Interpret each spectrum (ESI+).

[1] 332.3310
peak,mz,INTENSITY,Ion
1,91.0543,41,C7H7+
2,119.0855,10,C9H11+
3,212.2373,1,
4,240.2686,24,C16H34N+ (loss of C7H8)
5,332.3312,100,precursor
Annotation: Benzyl-dimethyl-tetradecylammonium, CCCCCCCCCCCCCC[N+](C)(C)Cc1ccccc1 or a close isomer (C23H42N, [M]+). Likely class: Benzene and substituted derivatives. Estimated probability 0.97. Retention time: 639 s.
Chance of each structure for C23H42N [M]+: Benzyl-dimethyl-tetradecylammonium, CCCCCCCCCCCCCC[N+](C)(C)Cc1ccccc1: 0.49 | other: 0.51

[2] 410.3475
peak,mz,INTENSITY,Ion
1,85.1013,100,C6H13+
2,89.0597,80,
3,99.1168,9,C7H15+
4,103.0752,5,C5H11O2+
5,133.0859,30,
6,141.1638,8,C10H21+
7,151.0964,3,
8,177.1121,29,
9,195.1226,29,C8H19O5+
10,199.2055,10,C13H27O+
11,235.1539,5,
12,239.1490,3,
13,243.2318,5,
14,393.3210,20,C21H45O6+ (loss of NH3)
Annotation: Likely formula C21H44O6 ([M+NH4]+, ion C21H48NO6+). Estimated probability 0.99. Retention time: 640 s.
Chance of each structure for C21H44O6 [M+NH4]+: 2-[2-[2-[2-(2-undecoxyethoxy)ethoxy]ethoxy]ethoxy]ethanol, CCCCCCCCCCCOCCOCCOCCOCCOCCO: 0.11 | CCCCCCCCCCOCC(C)OCCOCCOCCOCCO (in silico): 0.06 | CCCCCCCCCCOCCCOCCOCCOCCOCCO (in silico): 0.05 | other: 0.78

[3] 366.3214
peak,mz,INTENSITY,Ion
1,83.0857,5,C6H11+
2,85.1013,100,C6H13+
3,89.0597,66,
4,99.1168,10,C7H15+
5,103.0754,5,C5H11O2+
6,107.0702,3,
7,133.0859,40,
8,141.1637,8,C10H21+
9,151.0965,15,C6H15O4+
10,195.1226,14,C8H19O5+ (loss of C11H25N)
11,199.2055,10,C13H27O+ (loss of C6H17NO4)
12,243.2322,5,
13,349.2950,31,C19H41O5+ (loss of NH3)
14,366.3160,13,
Annotation: Likely formula C19H40O5 ([M+NH4]+, ion C19H44NO5+). Likely class: Organooxygen compounds. Estimated probability 0.99. Retention time: 641 s.

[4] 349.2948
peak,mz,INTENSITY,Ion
1,83.0858,5,C6H11+
2,85.1013,100,C6H13+
3,87.0441,3,
4,89.0598,81,
5,97.1011,3,
6,99.1168,7,C7H15+
7,103.0754,4,C5H11O2+
8,107.0703,3,
9,131.1067,2,
10,133.0858,28,
11,141.1634,3,
12,151.0963,9,C6H15O4+ (loss of C13H26O)
13,195.1226,9,C8H19O5+ (loss of C11H22)
14,349.2946,4,precursor
Annotation: Ion formula C19H41O5+; adduct and structure open. Likely class: Organooxygen compounds. Estimated probability 1.00. Retention time: 641 s.

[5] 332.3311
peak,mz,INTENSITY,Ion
1,91.0542,38,C7H7+
2,119.0855,14,C9H11+
3,153.1273,1,
4,157.1223,1,
5,212.2372,2,C14H30N+ (loss of C9H12)
6,240.2685,22,C16H34N+ (loss of C7H8)
7,332.3311,100,precursor
Annotation: Benzyl-dimethyl-tetradecylammonium, CCCCCCCCCCCCCC[N+](C)(C)Cc1ccccc1 or a close isomer (C23H42N, [M]+). Estimated probability 0.96. Retention time: 646 s.
Chance of each structure for C23H42N [M]+: Benzyl-dimethyl-tetradecylammonium, CCCCCCCCCCCCCC[N+](C)(C)Cc1ccccc1: 0.48 | other: 0.52

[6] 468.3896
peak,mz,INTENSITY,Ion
1,83.0857,6,C6H11+
2,85.1013,51,C6H13+
3,87.0441,7,C4H7O2+
4,89.0597,100,
5,99.1168,5,C7H15+
6,117.0909,5,C6H13O2+
7,131.1066,16,C7H15O2+
8,133.0858,5,
9,141.1637,7,C10H21+
10,177.1121,6,
11,185.1900,7,C12H25O+
12,229.2162,26,C14H29O2+
13,273.2423,7,
14,451.3629,5,C24H51O7+ (loss of NH3)
Annotation: Likely formula C24H50O7 ([M+NH4]+, ion C24H54NO7+). Likely class: Organooxygen compounds. Estimated probability 0.99. Retention time: 646 s.

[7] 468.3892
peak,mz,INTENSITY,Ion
1,85.1013,100,C6H13+
2,89.0597,60,
3,99.1168,9,C7H15+
4,117.0909,9,C6H13O2+
5,133.0859,24,
6,141.1637,7,C10H21+
7,147.1015,4,
8,177.1121,17,
9,195.1226,17,C8H19O5+
10,199.2056,16,C13H27O+
11,235.1540,5,C11H23O5+
12,253.1645,7,C11H25O6+
13,257.2475,12,C16H33O2+
14,451.3628,6,C24H51O7+ (loss of NH3)
Annotation: Likely formula C24H50O7 ([M+NH4]+, ion C24H54NO7+). Likely class: Organooxygen compounds. Estimated probability 0.99. Retention time: 652 s.
Chance of each structure for C24H50O7 [M+NH4]+: CCCCCCCCCCOCC(C)OCC(C)OCCOCCOCCOCCO (in silico): 0.15 | other: 0.85

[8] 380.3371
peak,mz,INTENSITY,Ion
1,83.0856,4,
2,85.1013,100,C6H13+
3,87.0805,6,C5H11O+
4,89.0597,24,
5,99.1168,9,C7H15+
6,103.0753,10,C5H11O2+
7,107.0702,4,C4H11O3+
8,117.0909,8,C6H13O2+
9,141.1637,8,C10H21+
10,147.1015,6,C7H15O3+
11,199.2056,11,C13H27O+ (loss of C7H19NO4)
12,243.2319,9,
13,257.2474,10,
14,363.3104,15,C20H43O5+ (loss of NH3)
Annotation: Likely formula C20H42O5 ([M+NH4]+, ion C20H46NO5+). Likely class: Organooxygen compounds. Estimated probability 0.96. Retention time: 653 s.

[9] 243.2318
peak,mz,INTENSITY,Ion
1,83.0857,10,C6H11+ (loss of C9H20O2)
2,85.1013,100,C6H13+ (loss of C9H18O2)
3,87.0805,33,C5H11O+ (loss of C10H20O)
4,97.1011,3,
5,99.1168,3,
6,103.0754,27,C5H11O2+ (loss of C10H20)
Annotation: Ion formula C15H31O2+; adduct and structure open. Estimated probability 1.00. Retention time: 653 s.

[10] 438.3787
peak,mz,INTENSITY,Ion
1,83.0856,5,C6H11+
2,85.1013,42,C6H13+
3,87.0442,7,C4H7O2+
4,89.0598,100,
5,97.1013,3,
6,99.1168,5,C7H15+
7,131.1066,4,
8,133.0859,55,
9,151.0965,4,C6H15O4+
10,177.1121,11,
11,229.2161,6,C14H29O2+
12,239.1489,32,C10H23O6+ (loss of C13H29N)
13,393.3215,4,
14,421.3523,24,C23H49O6+ (loss of NH3)
Annotation: Likely formula C23H48O6 ([M+NH4]+, ion C23H52NO6+). Likely class: Organooxygen compounds. Estimated probability 0.98. Retention time: 654 s.
Chance of each structure for C23H48O6 [M+NH4]+: 2-[2-[2-[2-(2-tridecoxyethoxy)ethoxy]ethoxy]ethoxy]ethanol, CCCCCCCCCCCCCOCCOCCOCCOCCOCCO: 0.30 | other: 0.70

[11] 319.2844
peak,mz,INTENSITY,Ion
1,81.0701,3,
2,83.0857,7,C6H11+
3,85.1013,100,C6H13+
4,87.0805,21,C5H11O+
5,89.0597,41,
6,95.0856,4,
7,97.1014,3,
8,99.1169,9,C7H15+
9,103.0753,24,C5H11O2+
10,133.0858,8,
11,141.1638,6,C10H21+ (loss of C8H18O4)
12,151.0964,11,C6H15O4+ (loss of C12H24)
13,185.1896,6,C12H25O+ (loss of C6H14O3)
14,243.2320,4,C15H31O2+ (loss of C3H8O2)
Annotation: Likely formula C18H38O4 ([M+H]+, ion C18H39O4+). Likely class: Organooxygen compounds. Estimated probability 0.95. Retention time: 659 s.
Chance of each structure for C18H38O4 [M+H]+: Triethylene Glycol Monododecyl Ether, CCCCCCCCCCCCOCCOCCOCCO: 0.18 | 2-[2-[2-(3-methylundecoxy)ethoxy]ethoxy]ethanol, CCCCCCCCC(C)CCOCCOCCOCCO: 0.04 | other: 0.78

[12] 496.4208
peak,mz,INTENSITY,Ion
1,83.0857,12,C6H11+
2,85.1013,93,C6H13+
3,87.0442,65,C4H7O2+
4,87.0805,10,C5H11O+
5,89.0598,100,
6,99.1169,11,C7H15+
7,103.0753,14,C5H11O2+
8,117.0909,10,C6H13O2+
9,133.0859,33,
10,141.1637,12,C10H21+
11,229.2162,12,C14H29O2+
12,243.2317,15,C15H31O2+
13,273.2429,11,
14,283.1755,12,C12H27O7+
Annotation: Likely formula C26H54O7 ([M+NH4]+, ion C26H58NO7+). Likely class: Organooxygen compounds. Estimated probability 0.95. Retention time: 659 s.

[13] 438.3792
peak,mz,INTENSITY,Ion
1,83.0857,5,C6H11+
2,85.1013,31,C6H13+
3,87.0441,8,C4H7O2+
4,87.0805,2,
5,89.0597,100,
6,99.1168,2,
7,117.0909,3,
8,129.0909,2,
9,131.1066,19,C7H15O2+
10,141.1637,3,
11,147.1015,5,C7H15O3+
12,229.2163,21,C14H29O2+
13,287.2580,14,
14,421.3523,5,C23H49O6+ (loss of NH3)
Annotation: Likely formula C23H48O6 ([M+NH4]+, ion C23H52NO6+). Likely class: Organooxygen compounds. Estimated probability 0.96. Retention time: 660 s.

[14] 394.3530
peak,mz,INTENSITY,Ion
1,83.0856,7,C6H11+
2,85.1013,100,C6H13+
3,87.0805,32,C5H11O+
4,89.0597,15,
5,99.1168,11,C7H15+
6,103.0753,49,C5H11O2+
7,117.0910,10,C6H13O2+
8,133.0858,13,
9,141.1637,15,C10H21+
10,185.1899,17,C12H25O+
11,195.1226,6,C8H19O5+ (loss of C13H29N)
12,243.2319,57,
13,301.2736,18,C18H37O3+ (loss of C3H11NO2)
14,377.3261,25,C21H45O5+ (loss of NH3)
Annotation: Likely formula C21H44O5 ([M+NH4]+, ion C21H48NO5+). Likely class: Organooxygen compounds. Estimated probability 0.96. Retention time: 663 s.
Chance of each structure for C21H44O5 [M+NH4]+: CCCCCCCCCCOCCOCC(C)OCC(C)OCC(C)O (in silico): 0.10 | other: 0.90

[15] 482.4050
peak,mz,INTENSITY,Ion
1,85.1013,50,C6H13+
2,87.0805,24,C5H11O+
3,89.0598,100,
4,97.1012,11,C7H13+
5,99.1168,8,C7H15+
6,103.0754,16,C5H11O2+
7,111.1168,9,C8H15+
8,133.0859,52,
9,177.1122,31,
10,195.1227,20,C8H19O5+
11,213.2212,6,C14H29O+
12,271.2633,27,
13,283.1751,7,C12H27O7+ (loss of C13H29N)
14,465.3789,13,C25H53O7+ (loss of NH3)
Annotation: Likely formula C25H52O7 ([M+NH4]+, ion C25H56NO7+). Likely class: Organooxygen compounds. Estimated probability 0.96. Retention time: 666 s.
Chance of each structure for C25H52O7 [M+NH4]+: CCCCCCCCCCCCCOCCOCCOCCOCCOCCOCCO: 0.30 | CC(C)CCCCCCCCCCOCCOCCOCCOCCOCCOCCO: 0.09 | other: 0.61

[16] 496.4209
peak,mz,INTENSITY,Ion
1,85.1013,39,C6H13+
2,87.0442,9,C4H7O2+
3,89.0598,100,
4,99.1168,4,C7H15+
5,117.0546,21,C5H9O3+
6,117.0910,12,C6H13O2+
7,131.1067,17,C7H15O2+
8,133.0859,17,
9,147.1017,5,C7H15O3+
10,175.1330,4,C9H19O3+
11,177.1123,6,
12,229.2163,15,C14H29O2+
13,287.2582,12,
14,465.3783,4,C25H53O7+ (loss of CH5N)
Annotation: Likely formula C26H54O7 ([M+NH4]+, ion C26H58NO7+). Likely class: Organooxygen compounds. Estimated probability 0.98. Retention time: 668 s.

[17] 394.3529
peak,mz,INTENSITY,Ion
1,85.1013,48,C6H13+
2,89.0597,100,
3,97.1012,4,
4,99.1168,6,C7H15+
5,107.0703,5,C4H11O3+
6,113.1323,4,C8H17+
7,133.0858,53,
8,151.0965,14,C6H15O4+
9,169.1950,4,
10,177.1120,9,
11,195.1226,38,C8H19O5+ (loss of C13H29N)
12,227.2370,5,
13,271.2631,4,
14,377.3261,42,C21H45O5+ (loss of NH3)
Annotation: Likely formula C21H44O5 ([M+NH4]+, ion C21H48NO5+). Likely class: Organooxygen compounds. Estimated probability 0.98. Retention time: 669 s.
Chance of each structure for C21H44O5 [M+NH4]+: 2-[2-[2-(2-tridecoxyethoxy)ethoxy]ethoxy]ethanol, CCCCCCCCCCCCCOCCOCCOCCOCCO: 0.27 | CCCCCCCCCCCCOCCCOCCOCCOCCO (in silico): 0.04 | other: 0.69

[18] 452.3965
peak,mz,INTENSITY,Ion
1,85.1013,27,C6H13+
2,89.0598,34,
3,97.1014,4,C7H13+
4,99.1170,4,C7H15+
5,103.0754,9,C5H11O2+
6,111.1168,5,C8H15+
7,117.0546,100,C5H9O3+
8,117.0911,4,
9,131.1066,4,
10,133.0858,18,
11,161.0812,10,C7H13O4+
12,169.1954,5,C12H25+
13,257.2480,4,
14,267.1441,7,
Annotation: Likely formula C24H50O6 ([M+NH4]+, ion C24H54NO6+). Likely class: Organooxygen compounds. Estimated probability 0.93. Retention time: 670 s.

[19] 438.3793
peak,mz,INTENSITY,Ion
1,83.0855,6,C6H11+
2,85.1013,48,C6H13+
3,87.0439,6,C4H7O2+
4,89.0598,100,
5,97.1012,6,C7H13+
6,103.0753,8,C5H11O2+
7,115.0756,10,C6H11O2+
8,117.0912,19,C6H13O2+
9,131.1068,13,C7H15O2+
10,133.0858,29,
11,175.1329,9,C9H19O3+
12,177.1127,9,
13,257.2478,7,
14,421.3528,17,C23H49O6+ (loss of NH3)
Annotation: Likely formula C23H48O6 ([M+NH4]+, ion C23H52NO6+). Likely class: Organooxygen compounds. Estimated probability 0.95. Retention time: 672 s.

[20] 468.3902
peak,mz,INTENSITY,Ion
1,83.0858,9,C6H11+
2,85.1013,84,C6H13+
3,87.0443,17,C4H7O2+
4,87.0805,13,C5H11O+
5,89.0598,100,
6,99.1169,10,C7H15+
7,103.0753,43,C5H11O2+
8,131.1069,17,C7H15O2+
9,141.1638,10,C10H21+
10,185.1901,13,C12H25O+
11,229.2166,19,C14H29O2+
12,243.2319,13,C15H31O2+
13,273.2426,17,
14,287.2586,12,
Annotation: Likely formula C24H50O7 ([M+NH4]+, ion C24H54NO7+). Likely class: Organooxygen compounds. Estimated probability 0.96. Retention time: 673 s.

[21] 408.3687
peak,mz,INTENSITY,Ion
1,85.1013,25,C6H13+
2,87.0442,9,C4H7O2+
3,89.0598,100,
4,97.1013,5,C7H13+
5,103.0754,4,
6,107.0702,12,C4H11O3+
7,131.1067,11,C7H15O2+
8,133.0860,5,
9,147.1017,6,C7H15O3+
10,195.1227,8,C8H19O5+
11,257.2475,10,
12,315.2898,8,C19H39O3+ (loss of C3H11NO2)
13,391.3418,13,C22H47O5+ (loss of NH3)
14,408.3645,6,precursor
Annotation: Likely formula C22H46O5 ([M+NH4]+, ion C22H50NO5+). Likely class: Organooxygen compounds. Estimated probability 0.99. Retention time: 676 s.
Chance of each structure for C22H46O5 [M+NH4]+: CCCCCCCCCCCCOCCOCCOCC(C)OCC(C)O (in silico): 0.05 | 2-[2-[2-(2-tetradecoxyethoxy)ethoxy]ethoxy]ethanol, CCCCCCCCCCCCCCOCCOCCOCCOCCO: 0.05 | other: 0.90

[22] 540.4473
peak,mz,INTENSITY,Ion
1,85.1013,33,C6H13+
2,87.0806,8,C5H11O+
3,89.0598,100,
4,97.1012,7,C7H13+
5,103.0752,14,C5H11O2+
6,111.1168,5,C8H15+
7,115.0753,7,C6H11O2+
8,117.0910,14,C6H13O2+
9,133.0859,64,
10,177.1121,22,
11,195.1227,10,C8H19O5+
12,271.2633,18,C17H35O2+
13,327.2010,23,C14H31O8+
14,523.4209,5,C28H59O8+ (loss of NH3)
Annotation: Likely formula C28H58O8 ([M+NH4]+, ion C28H62NO8+). Likely class: Organooxygen compounds. Estimated probability 0.95. Retention time: 677 s.
Chance of each structure for C28H58O8 [M+NH4]+: CCCCCCCCCCCCCCOCCOCCOCCOCCOCCOCCOCCO: 0.52 | other: 0.48

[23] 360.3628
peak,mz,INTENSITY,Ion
1,91.0543,7,C7H7+
2,119.0856,100,C9H11+
3,240.2686,15,C16H34N+ (loss of C9H12)
4,242.2838,3,
5,360.3630,57,precursor
Annotation: Ion formula C25H46N+; adduct and structure open. Likely class: Benzene and substituted derivatives. Estimated probability 1.00. Retention time: 677 s.

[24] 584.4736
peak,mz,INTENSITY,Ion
1,81.0701,8,C6H9+
2,85.1013,49,C6H13+
3,87.0441,11,C4H7O2+
4,89.0598,93,C4H9O2+
5,97.0650,11,C6H9O+
6,115.0754,47,C6H11O2+
7,117.0911,100,C6H13O2+
8,133.0860,52,C6H13O3+
9,175.1331,46,C9H19O3+
10,177.1126,13,C8H17O4+
11,205.1439,8,C10H21O4+
12,233.1750,9,C12H25O4+
13,263.1853,10,C13H27O5+
14,283.1761,8,C12H27O7+
Annotation: Likely formula C30H62O9 ([M+NH4]+, ion C30H66NO9+). Likely class: Organooxygen compounds. Estimated probability 1.00. Retention time: 678 s.
Chance of each structure for C30H62O9 [M+NH4]+: CCCCCCCCCCCCOCC(C)OCC(C)OCCOCCOCCOCCOCCOCCO: 0.30 | CCCCCCCCCCCCCCOCCOCCOCCOCCOCCOCCOCCOCCO: 0.08 | CCCCCCCCCCCOCC(C)OCC(C)OCC(C)OCCOCCOCCOCCOCCO (in silico): 0.03 | other: 0.59

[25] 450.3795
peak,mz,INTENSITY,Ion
1,75.0443,26,C3H7O2+
2,95.0857,9,C7H11+
3,97.0650,12,C6H9O+
4,99.0805,8,C6H11O+
5,109.1014,7,C8H13+
6,111.0805,19,C7H11O+
7,115.0754,35,C6H11O2+
8,117.0910,55,C6H13O2+
9,129.0911,11,C7H13O2+
10,133.0859,41,
11,175.1328,11,C9H19O3+
12,191.1283,9,C9H19O4+
13,241.2162,100,C15H29O2+
14,249.1690,11,C12H25O5+
Annotation: Likely formula C24H48O6 ([M+NH4]+, ion C24H52NO6+). Estimated probability 0.88. Retention time: 680 s.

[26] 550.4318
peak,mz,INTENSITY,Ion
1,81.0701,11,C6H9+
2,85.1013,31,C6H13+
3,89.0597,52,
4,95.0856,25,C7H11+
5,97.0650,24,C6H9O+
6,109.1010,16,C8H13+
7,111.0806,18,C7H11O+
8,115.0753,100,C6H11O2+
9,117.0909,24,C6H13O2+
10,125.0962,10,C8H13O+
11,133.0859,26,
12,141.0910,31,C8H13O2+
13,155.1068,40,C9H15O2+
14,185.1173,29,C10H17O3+
Annotation: Ion formula C29H60NO8+; adduct and structure open. This ion alone may not settle the call. Estimated probability 0.95. Retention time: 682 s.

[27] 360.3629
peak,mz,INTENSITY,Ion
1,91.0543,6,C7H7+
2,117.0699,2,
3,119.0856,100,C9H11+
4,240.2687,15,C16H34N+ (loss of C9H12)
5,242.2843,3,
6,360.3629,59,precursor
Annotation: Ion formula C25H46N+; adduct and structure open. Likely class: Benzene and substituted derivatives. Estimated probability 1.00. Retention time: 684 s.

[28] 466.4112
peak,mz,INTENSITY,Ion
1,85.1013,26,C6H13+
2,87.0442,9,C4H7O2+
3,89.0598,100,
4,97.1013,5,C7H13+
5,99.1168,4,C7H15+
6,111.1168,4,
7,117.0910,5,C6H13O2+
8,131.1067,20,C7H15O2+
9,133.0860,4,
10,147.1014,6,C7H15O3+
11,257.2476,18,
12,315.2895,14,
13,393.3210,5,C21H45O6+ (loss of C4H11N)
14,449.3840,7,C25H53O6+ (loss of NH3)
Annotation: Likely formula C25H52O6 ([M+NH4]+, ion C25H56NO6+). Likely class: Organooxygen compounds. Estimated probability 0.96. Retention time: 687 s.
Chance of each structure for C25H52O6 [M+NH4]+: CCCCCCCCCCCCOCCOCCOCC(C)OCC(C)OCC(C)O (in silico): 0.11 | CCCCCCCCCCCCOCC(C)OCC(C)OCC(C)OCCOCCO: 0.06 | other: 0.83

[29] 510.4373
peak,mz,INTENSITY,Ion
1,83.0858,15,C6H11+
2,85.1014,92,C6H13+
3,87.0806,21,C5H11O+
4,89.0599,100,
5,97.1012,24,C7H13+
6,103.0754,44,C5H11O2+
7,111.1169,19,C8H15+
8,117.0912,15,C6H13O2+
9,131.1066,12,C7H15O2+
10,133.0859,31,
11,257.2475,14,C16H33O2+
12,271.2634,45,C17H35O2+
13,329.3056,12,
14,493.4103,13,C27H57O7+ (loss of NH3)
Annotation: Likely formula C27H56O7 ([M+NH4]+, ion C27H60NO7+). Likely class: Organooxygen compounds. Estimated probability 0.98. Retention time: 688 s.

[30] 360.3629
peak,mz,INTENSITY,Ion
1,91.0542,6,C7H7+
2,119.0855,100,C9H11+
3,240.2686,15,C16H34N+ (loss of C9H12)
4,242.2842,3,
5,360.3628,56,precursor
Annotation: Ion formula C25H46N+; adduct and structure open. Estimated probability 1.00. Retention time: 690 s.

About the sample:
Source given for the study: environmental samples
Acquired on: Q Exactive
Preparation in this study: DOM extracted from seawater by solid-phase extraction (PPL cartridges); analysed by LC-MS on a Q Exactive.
Setting: coral reef
Extract: solid-phase extraction (PPL)
Method: Q Exactive LC-MS
Material: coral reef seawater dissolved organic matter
Dataset: DOM - Curacao Coral Reef
